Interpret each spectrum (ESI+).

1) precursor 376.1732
86.0966|46% (C5H12N+)
88.0401|6% (C3H6NO2+)
102.0550|16% (C4H8NO2+)
116.0719|7%
127.0391|27% (C6H7O3+)
128.0439|8%
141.1038|7%
147.0439|12% (C9H7O2+)
148.0624|21% (C8H8N2O+•)
179.0728|8%
183.1152|9%
201.1234|100% (C9H17N2O3+ (loss of C6H9NO5))
202.1293|11%
229.1217|10%
Likely formula C15H25N3O8 ([M+H]+, ion C15H26N3O8+). (p = 0.93). It comes off at 1.5 min.

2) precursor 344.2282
86.0965|40%
89.0598|100% (C4H9O2+)
90.0630|4%
116.0706|16%
130.0862|5%
133.0860|74% (C6H13O3+)
134.0909|5%
177.1121|19% (C8H17O4+ (loss of C6H17NO4))
185.1646|4%
186.1237|4%
187.1076|8%
201.1235|10%
327.2012|40% (C14H31O8+ (loss of NH3))
328.2033|7%
The ion is C14H34NO8+. (p = 1.00). It comes off at 1.8 min.

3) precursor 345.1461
84.0447|4% (C4H6NO+)
86.0966|10% (C5H12N+)
91.0551|4% (C7H7+)
102.0915|34% (C5H12NO+)
119.0493|7% (C8H7O+)
123.1168|7% (C9H15+)
136.0758|100% (C8H10NO+)
137.0794|9%
144.0656|22%
157.1337|11%
161.0922|23%
165.0564|2%
182.0810|6% (C9H12NO3+ (loss of C9H9NO2))
345.1505|4%
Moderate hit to Tyr-Tyr, NC(Cc1ccc(O)cc1)C(=O)NC(Cc1ccc(O)cc1)C(=O)O; C18H20N2O5 as [M+H]+. The formula is firmer than the structure. It comes off at 1.2 min.

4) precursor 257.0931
81.0704|6% (C6H9+ (loss of C3H9N2NaO3S))
84.0814|4% (C5H10N+ (loss of C4H8NNaO3S))
84.9606|10%
86.0966|28% (C5H12N+ (loss of C4H6NNaO3S))
89.0599|15% (C4H9O2+ (loss of C5H9N2NaOS))
123.1169|19% (C9H15+ (loss of H3N2NaO3S))
133.0876|9%
140.0685|19% (C5H11NNaO2+ (loss of C4H7NOS))
194.9460|3%
200.9207|3%
216.9529|4%
217.9611|4%
239.1530|9%
257.0930|100% (C9H18N2NaO3S+ precursor)
Likely formula C9H18N2O3S ([M+Na]+, ion C9H18N2NaO3S+). Class: Carboxylic acids and derivatives. This ion alone may not settle the call. (p = 0.91). It comes off at 0.9 min.

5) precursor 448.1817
85.0285|100% (C4H5O2+)
87.0078|32% (C3H3O3+)
97.0286|33% (C5H5O2+)
99.0440|21% (C5H7O2+)
105.0183|71% (C3H5O4+)
109.0286|33% (C6H5O2+)
127.0390|85% (C6H7O3+)
137.0594|23% (C8H9O2+)
145.0496|28% (C6H9O4+)
147.0440|33% (C9H7O2+)
159.0290|28% (C6H7O5+)
177.0547|62% (C10H9O3+)
202.0859|77% (C12H12NO2+)
207.1019|23% (C12H15O3+)
The ion is C19H30NO11+. (p = 0.99). It comes off at 2.3 min.

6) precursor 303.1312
85.0293|12% (C4H5O2+)
86.0965|31% (C5H12N+)
97.0293|4% (C5H5O2+)
111.1177|4% (C8H15+ (loss of C6H5N2NaO4))
127.0401|4% (C7H6NNa+•)
137.0609|8%
140.0722|4%
152.0721|4%
157.1337|21% (C8H17N2O+ (loss of C6H3NaO3))
173.1311|4%
182.0839|13% (C12H10N2+•)
185.1306|4%
206.0830|4%
303.1310|100% (C14H20N2NaO4+ precursor)
Likely formula C14H20N2O4 ([M+Na]+, ion C14H20N2NaO4+). Class: Carboxylic acids and derivatives. This ion alone may not settle the call. (p = 0.93). It comes off at 1.7 min.

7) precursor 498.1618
81.0344|6% (C5H5O+)
85.0292|4% (C4H5O2+)
97.0291|2%
109.0285|10% (C6H5O2+)
127.0390|13% (C6H7O3+)
146.0601|100% (C9H8NO+)
147.0636|12%
174.0551|39% (C10H8NO2+)
175.0606|4%
192.0657|23% (C10H10NO3+)
193.0716|2%
318.0974|24% (C16H16NO6+ (loss of C6H12O6))
319.1057|6%
336.1138|6%
The ion is C22H28NO12+. (p = 0.99). It comes off at 1.6 min.

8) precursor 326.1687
85.0293|4% (C4H5O2+)
86.0966|10% (C5H12N+)
89.0607|4% (C4H9O2+)
104.0541|5%
116.0720|4%
129.0928|4%
183.1156|5%
183.1521|5%
211.1475|6%
213.1259|4%
215.1393|29% (C10H19N2O3+ (loss of C3H6NNaO2))
282.1468|5%
296.1580|7% (C12H23N3NaO4+ (loss of CH2O))
326.1684|100% (C13H25N3NaO5+ precursor)
Likely formula C13H25N3O5 ([M+Na]+, ion C13H25N3NaO5+). Class: Polypeptides. This ion alone may not settle the call. (p = 0.93). It comes off at 1.9 min.

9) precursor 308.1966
84.0817|7% (C5H10N+)
86.0965|38% (C5H12N+)
136.0757|53% (C8H10NO+ (loss of C8H16N2O2))
145.0303|8%
146.1176|15% (C7H16NO2+ (loss of C9H10N2O))
147.0459|13%
163.0414|44%
177.0548|30% (C10H9O3+ (loss of C6H17N3))
196.0964|11% (C10H14NO3+ (loss of C6H12N2))
220.0970|100% (C12H14NO3+ (loss of C4H12N2))
221.1042|16% (C12H15NO3+•)
237.1266|9%
291.1693|29% (C16H23N2O3+ (loss of NH3))
308.1962|41% (C16H26N3O3+ precursor)
The ion is C16H26N3O3+. (p = 0.98). It comes off at 2.4 min.

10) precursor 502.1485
76.0219|42% (C2H6NS+)
116.0173|13% (C4H6NOS+)
125.0607|6% (C7H9O2+)
140.0700|16% (C7H10NO2+)
144.0120|9% (C5H6NO2S+)
153.0547|79% (C8H9O3+)
162.0222|55% (C5H8NO3S+)
162.0560|5% (C9H8NO2+)
179.0486|100%
195.0650|65% (C10H11O4+)
208.0631|5%
233.0590|30%
308.0906|58%
309.0977|12% (C15H17O7+ (loss of C5H11N3O3S))
Likely formula C20H27N3O10S ([M+H]+, ion C20H28N3O10S+). Class: Carboxylic acids and derivatives. (p = 0.99). It comes off at 1.3 min.

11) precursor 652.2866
109.0299|4%
121.0284|8% (C7H5O2+)
133.0664|3%
136.0407|3%
161.0620|9%
162.0574|17%
190.0497|6% (C10H8NO3+)
193.0886|4%
207.0686|3%
208.0639|4%
476.2462|2%
490.2310|56% (C26H33N3NaO5+ (loss of C6H10O5))
491.2348|21%
652.2844|100% (C32H43N3NaO10+ precursor)
Likely formula C32H43N3O10 ([M+Na]+, ion C32H43N3NaO10+). Class: Cinnamic acids and derivatives. This ion alone may not settle the call. (p = 0.92). It comes off at 2.1 min.

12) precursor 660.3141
145.0284|23% (C9H5O2+)
177.0547|100% (C10H9O3+)
178.0582|11%
233.1284|6% (C13H17N2O2+)
234.1124|35% (C13H16NO3+)
235.1155|6%
248.1279|4%
304.2015|8% (C17H26N3O2+)
305.1814|4%
322.2122|14% (C17H28N3O3+)
484.2654|11% (C23H38N3O8+ (loss of C10H8O3))
498.2597|11% (C27H36N3O6+ (loss of C6H10O5))
499.2626|4%
660.3124|30% (C33H46N3O11+ precursor)
Likely formula C33H45N3O11 ([M+H]+, ion C33H46N3O11+). (p = 1.00). It comes off at 2.2 min.
Possible structures for C33H45N3O11 [M+H]+ (probability): COc1cc(C=CC(=O)NCCCNCCCCNC(=O)C=Cc2ccc(OC3OC(CO)C(O)C(O)C3O)c(OC)c2)ccc1O (in silico), p=0.06 | COc1cc(C=CC(=O)NCCCCNCCCNC(=O)C=Cc2ccc(OC3OC(CO)C(O)C(O)C3O)c(OC)c2)ccc1O (in silico), p=0.04 | not listed, p=0.90

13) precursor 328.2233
86.0966|18% (C5H12N+)
124.0870|9% (C6H10N3+)
130.0878|6%
165.1159|9%
166.0995|4%
169.1336|8% (C9H17N2O+ (loss of C7H13NO3))
177.0571|3%
183.1493|14% (C10H19N2O+ (loss of C6H11NO3))
207.1244|15% (C12H17NO2+•)
211.1440|13% (C11H19N2O2+ (loss of C5H11NO2))
215.1110|3%
215.1393|100% (C10H19N2O3+ (loss of C6H11NO))
216.1427|14%
328.2225|17% (C16H30N3O4+ precursor)
Likely formula C16H29N3O4 ([M+H]+, ion C16H30N3O4+). (p = 0.96). It comes off at 1.9 min.
Possible structures for C16H29N3O4 [M+H]+ (probability): Ile-Pro-Val, CCC(C)C(N)C(=O)N1CCCC1C(=O)NC(C(=O)O)C(C)C, p=0.45 | Leu-Pro-Val, CC(C)CC(N)C(=O)N1CCCC1C(=O)NC(C(=O)O)C(C)C, p=0.07 | not listed, p=0.48

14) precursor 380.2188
85.0285|6% (C4H5O2+)
86.0966|20% (C5H12N+)
101.0710|16% (C4H9N2O+)
119.0491|3%
120.0809|6% (C8H10N+)
142.1225|7% (C8H16NO+)
143.1177|5% (C7H15N2O+)
147.0441|22% (C9H7O2+)
166.0864|5% (C9H12NO2+)
177.0547|9% (C10H9O3+)
187.1442|100% (C9H19N2O2+ (loss of C10H11NO3))
188.1478|13%
204.1023|7% (C12H14NO2+ (loss of C7H16N2O3))
215.1393|20% (C10H19N2O3+ (loss of C9H11NO2))
Likely formula C19H29N3O5 ([M+H]+, ion C19H30N3O5+). (p = 0.97). It comes off at 2.4 min.
Possible structures for C19H29N3O5 [M+H]+ (probability): Thr-Ile-Phe, CCC(C)C(NC(=O)C(N)C(C)O)C(=O)NC(Cc1ccccc1)C(=O)O, p=0.44 | Thr-Leu-Phe, CC(C)CC(NC(=O)C(N)C(C)O)C(=O)NC(Cc1ccccc1)C(=O)O, p=0.07 | not listed, p=0.49

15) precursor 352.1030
81.0344|4% (C5H5O+)
109.0296|5%
127.0394|9% (C6H7O3+)
136.0776|8%
146.0604|9% (C9H8NO+)
162.0551|100% (C9H8NO2+ (loss of C7H10O6))
163.0586|12%
190.0500|19% (C10H8NO3+ (loss of C6H10O5))
191.0555|2%
208.0607|14% (C10H10NO4+ (loss of C6H8O4))
334.0963|2%
335.1739|4%
352.1006|9% (C16H18NO8+ precursor)
The ion is C16H18NO8+. This ion alone may not settle the call. (p = 0.96). It comes off at 1.2 min.

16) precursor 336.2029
112.0883|3%
115.0878|3%
116.0720|4%
120.0808|77% (C8H10N+)
121.0844|6%
130.0863|19% (C6H12NO2+)
136.0777|4%
146.0604|10% (C9H8NO+ (loss of C7H18N4O2))
172.1081|39% (C7H14N3O2+ (loss of C9H12N2O))
189.1375|4%
190.0975|30% (C10H12N3O+ (loss of C6H14N2O2))
245.1512|3%
319.1761|9% (C16H23N4O3+ (loss of NH3))
336.2028|100% (C16H26N5O3+ precursor)
Likely formula C16H25N5O3 ([M+H]+, ion C16H26N5O3+). (p = 0.99). It comes off at 1.2 min.
Possible structures for C16H25N5O3 [M+H]+ (probability): COC(=O)C(CCCNC(=N)N)NC(=O)C(N)Cc1ccccc1 (in silico), p=0.09 | N=C(N)NCCCCC(NC(=O)C(N)Cc1ccccc1)C(=O)O (in silico), p=0.04 | not listed, p=0.87

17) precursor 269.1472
84.0454|4% (C4H6NO+ (loss of C7H16NNaO3))
97.1017|2% (C7H13+ (loss of C4H9N2NaO4))
118.0875|5%
120.0809|22% (C8H10N+ (loss of C3H12NNaO4))
121.0856|2%
136.0772|4%
137.0810|4% (C5H13O4+ (loss of C6H9N2Na))
183.1131|13% (C9H15N2O2+ (loss of C2H7NaO2))
200.9211|3%
228.9177|6%
229.1185|9%
242.2024|4%
251.1397|3%
269.1470|100% (C11H22N2NaO4+ precursor)
Likely formula C11H22N2O4 ([M+Na]+, ion C11H22N2NaO4+). This ion alone may not settle the call. (p = 0.93). It comes off at 0.9 min.

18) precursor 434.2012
84.0453|14%
85.0294|20% (C4H5O2+)
91.0552|16% (C7H7+)
120.0822|14%
153.0565|15% (C11H7N+•)
177.0909|24% (C11H13O2+)
179.0731|18% (C13H9N+•)
180.1021|24% (C10H14NO2+)
191.1068|29% (C12H15O2+)
193.0862|38% (C11H13O3+)
201.0940|19%
219.1017|73% (C13H15O3+)
237.1124|100% (C13H17O4+ (loss of C6H15NO6))
238.1191|17% (C13H18O4+•)
The ion is C19H32NO10+. (p = 0.98). It comes off at 2.0 min.

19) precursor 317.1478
85.0648|3%
86.0966|25% (C5H12N+)
87.0554|7% (C3H7N2O+)
87.0996|3%
114.0914|8% (C6H12NO+)
132.1020|43% (C6H14NO2+ (loss of C9H8NNaO2))
159.1129|100% (C7H15N2O2+ (loss of C8H7NaO2))
160.1169|3%
185.1648|4%
187.1078|26% (C8H15N2O3+ (loss of C7H7NaO))
199.1806|6%
203.1392|3%
227.1758|3%
317.1472|71% (C15H22N2NaO4+ precursor)
Likely formula C15H22N2O4 ([M+Na]+, ion C15H22N2NaO4+). This ion alone may not settle the call. (p = 0.92). It comes off at 1.9 min.

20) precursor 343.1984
86.0966|58% (C5H12N+)
89.0598|13% (C4H9O2+)
116.0707|84% (C5H10NO2+)
119.0526|15%
133.0861|10% (C6H13O3+)
141.1023|11% (C7H13N2O+)
155.1202|22%
165.0587|13%
173.0947|17% (C10H11N3+•)
183.1130|26% (C9H15N2O2+ (loss of C6H12N2O3))
200.1395|100% (C9H18N3O2+ (loss of C6H9NO3))
201.1263|25%
201.1453|13%
228.1343|25% (C10H18N3O3+ (loss of C5H9NO2))
Likely formula C15H26N4O5 ([M+H]+, ion C15H27N4O5+). (p = 0.99). It comes off at 1.5 min.

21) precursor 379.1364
86.0973|4% (C5H12N+)
204.0881|12% (C9H10N5O+ (loss of C6H9NO5))
216.0883|100% (C10H10N5O+ (loss of C5H9NO5))
217.0917|14%
230.1037|8%
240.0886|14% (C12H10N5O+ (loss of C3H9NO5))
242.1044|7% (C12H12N5O+ (loss of C3H7NO5))
246.0982|16%
258.0979|10%
286.0933|56% (C13H12N5O3+ (loss of C2H7NO3))
287.0955|10%
333.1353|5%
347.1168|5%
361.1317|4%
Likely formula C15H18N6O6 ([M+H]+, ion C15H19N6O6+). (p = 0.90). It comes off at 1.6 min.
Possible structures for C15H18N6O6 [M+H]+ (probability): COC(=O)NC(C(=O)O)C(O)Cc1c(C)nc2n(C)c3nc[nH]c3c(=O)n12 (in silico), p=0.22 | not listed, p=0.78

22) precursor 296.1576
81.0707|4% (C6H9+)
84.9606|5%
120.0808|51% (C8H10N+ (loss of C4H13N2NaO4))
136.0758|9% (C8H10NO+ (loss of C4H13N2NaO3))
150.0601|4%
177.0546|7%
179.0701|7% (C10H11O3+ (loss of C2H12N3NaO))
196.0968|13% (C10H14NO3+ (loss of C2H9N2NaO))
204.9334|8%
214.9206|4%
222.9472|3%
232.9282|31%
250.9384|21%
296.1575|100% (C12H23N3NaO4+ precursor)
Likely formula C12H23N3O4 ([M+Na]+, ion C12H23N3NaO4+). Class: Carboxylic acids and derivatives. This ion alone may not settle the call. (p = 0.91). It comes off at 1.9 min.

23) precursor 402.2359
83.0614|11% (C4H7N2+)
84.0446|27% (C4H6NO+)
86.0966|22% (C5H12N+)
129.0673|10%
144.0655|83% (C6H10NO3+)
161.0922|100% (C6H13N2O3+)
196.1443|54% (C10H18N3O+)
197.1287|34% (C10H17N2O2+)
214.1555|17% (C10H20N3O2+ (loss of C7H12N2O4))
224.1396|30% (C11H18N3O2+ (loss of C6H14N2O4))
225.1263|9%
232.9325|11%
250.9429|9%
384.2227|22% (C17H30N5O5+ (loss of H2O))
Likely formula C17H31N5O6 ([M+H]+, ion C17H32N5O6+). Class: Polypeptides. (p = 0.98). It comes off at 1.3 min.
Possible structures for C17H31N5O6 [M+H]+ (probability): COC(=O)C(CCC(N)=O)NC(=O)C(CC(C)C)NC(=O)C(N)CCC(N)=O (in silico), p=0.19 | not listed, p=0.81

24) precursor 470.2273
86.0965|7%
163.0390|63% (C9H7O3+)
164.0446|7%
220.0971|100% (C12H14NO3+)
221.1004|15%
237.1232|17%
291.1696|26% (C16H23N2O3+ (loss of C9H9NO3))
308.1961|79% (C16H26N3O3+ (loss of C9H6O3))
309.2004|18%
319.0500|9%
363.1327|6%
387.1926|12%
435.2138|9%
470.2290|38% (C25H32N3O6+ precursor)
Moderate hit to Di-caffeoyl-spermidine, O=C(C=Cc1ccc(O)c(O)c1)NCCCCNCCCNC(=O)C=Cc1ccc(O)c(O)c1; C25H31N3O6 as [M+H]+. The formula is firmer than the structure. It comes off at 2.2 min.

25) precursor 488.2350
83.0863|4% (C6H11+)
85.0285|100% (C4H5O2+)
86.0966|22%
91.0397|4%
97.0285|22% (C5H5O2+)
101.0970|9% (C6H13O+)
109.0297|9%
127.0392|42% (C6H7O3+)
140.0697|7%
145.0496|62% (C6H9O4+)
163.0608|15% (C6H11O5+)
177.0563|7%
284.0480|4%
447.3528|4%
The ion is C19H38NO13+. (p = 0.99). It comes off at 2.1 min.

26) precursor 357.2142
83.0613|10% (C4H7N2+)
84.0447|14% (C4H6NO+)
86.0967|24% (C5H12N+)
116.0707|100% (C5H10NO2+)
129.0659|14% (C5H9N2O2+)
141.0659|12% (C6H9N2O2+)
169.1341|11% (C9H17N2O+ (loss of C7H12N2O4))
196.1446|63% (C10H18N3O+ (loss of C6H11NO4))
197.1287|56% (C10H17N2O2+ (loss of C6H12N2O3))
198.1349|9%
214.1553|58% (C10H20N3O2+ (loss of C6H9NO3))
224.1397|36% (C11H18N3O2+ (loss of C5H11NO3))
242.1498|27% (C11H20N3O3+ (loss of C5H9NO2))
339.2032|14% (C16H27N4O4+ (loss of H2O))
Likely formula C16H28N4O5 ([M+H]+, ion C16H29N4O5+). Class: Carboxylic acids and derivatives. (p = 0.99). It comes off at 1.5 min.
Possible structures for C16H28N4O5 [M+H]+ (probability): Gln-Leu-Pro, CC(C)CC(NC(=O)C(N)CCC(N)=O)C(=O)N1CCCC1C(=O)O, p=0.46 | Gln-Ile-Pro, CCC(C)C(NC(=O)C(N)CCC(N)=O)C(=O)N1CCCC1C(=O)O, p=0.12 | not listed, p=0.42

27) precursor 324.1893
85.0286|9% (C4H5O2+)
86.0966|5% (C5H12N+)
97.0294|3% (C5H5O2+)
105.0183|6% (C3H5O4+)
116.0706|5% (C5H10NO2+)
127.0391|7% (C6H7O3+ (loss of C8H20N3NaO))
136.0772|2%
145.0514|3%
183.1493|11% (C10H19N2O+ (loss of C4H8NNaO3))
211.1442|15% (C11H19N2O2+ (loss of C3H8NNaO2))
213.1236|30% (C10H17N2O3+ (loss of C4H10NNaO))
227.1424|2%
238.1472|2%
324.1891|100% (C14H27N3NaO4+ precursor)
Likely formula C14H27N3O4 ([M+Na]+, ion C14H27N3NaO4+). This ion alone may not settle the call. (p = 0.93). It comes off at 1.4 min.

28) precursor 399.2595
86.0965|83% (C5H12N+)
101.0596|58% (C5H9O2+)
136.0758|66% (C8H10NO+)
147.0441|63% (C9H7O2+)
167.0728|39% (C12H9N+•)
169.1334|93% (C9H17N2O+)
183.1490|92% (C10H19N2O+)
189.1260|34% (C11H15N3+•)
196.0968|55% (C10H14NO3+)
197.1285|82% (C10H17N2O2+)
211.1442|98% (C11H19N2O2+ (loss of C8H16N2O3))
286.1761|100% (C13H24N3O4+ (loss of C6H11NO))
383.1499|37%
399.2595|56% (C19H35N4O5+ precursor)
Likely formula C19H34N4O5 ([M+H]+, ion C19H35N4O5+). (p = 0.99). It comes off at 2.1 min.
Possible structures for C19H34N4O5 [M+H]+ (probability): CCC(C)C(N)C(=O)N1CCCC1C(=O)NC(C(=O)NC(C)C(=O)O)C(C)C (in silico), p=0.07 | CC(C)CC(N)C(=O)N1CCCC1C(=O)NC(C(=O)NC(C)C(=O)O)C(C)C (in silico), p=0.06 | not listed, p=0.87

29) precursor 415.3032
85.0292|3% (C4H5O2+)
86.0965|48% (C5H12N+)
110.0722|3% (C5H8N3+)
112.0879|3% (C5H10N3+)
127.0402|4%
130.0878|10%
156.1137|11% (C7H14N3O+)
163.0410|9%
172.1082|19% (C7H14N3O2+)
189.1367|3%
199.1835|20%
227.1786|8%
285.1916|12% (C13H25N4O3+ (loss of C6H14N2O))
415.3030|100% (C19H39N6O4+ precursor)
Likely formula C19H38N6O4 ([M+H]+, ion C19H39N6O4+). Class: Polypeptides. (p = 0.97). It comes off at 1.6 min.

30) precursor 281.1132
88.0395|29% (C3H6NO2+ (loss of C10H11NO3))
91.0551|6% (C7H7+ (loss of C6H10N2O5))
120.0809|100% (C8H10N+ (loss of C5H7NO5))
121.0298|14%
121.0850|9%
162.0568|9%
166.0864|66% (C9H12NO2+ (loss of C4H5NO3))
167.0918|13%
175.0864|23% (C10H11N2O+ (loss of C3H6O4))
200.0706|25% (C12H10NO2+ (loss of CH7NO3))
221.0949|9%
234.9645|5%
235.1084|27% (C12H15N2O3+ (loss of CH2O2))
246.0798|15%
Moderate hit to Asp-Phe, NC(CC(=O)O)C(O)=NC(Cc1ccccc1)C(=O)O; C13H16N2O5 as [M+H]+. The formula is firmer than the structure. (Organic acids and derivatives / Carboxylic acids and derivatives). It comes off at 1.2 min.

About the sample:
Organism: Zea mays
Instrument: Q-Exactive
Preparation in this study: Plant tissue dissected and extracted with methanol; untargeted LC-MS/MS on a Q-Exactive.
Treatment: untreated control
Extract: methanol
Material: corn plant tissue
Study: Corn-Bacillus Interaction V
MassIVE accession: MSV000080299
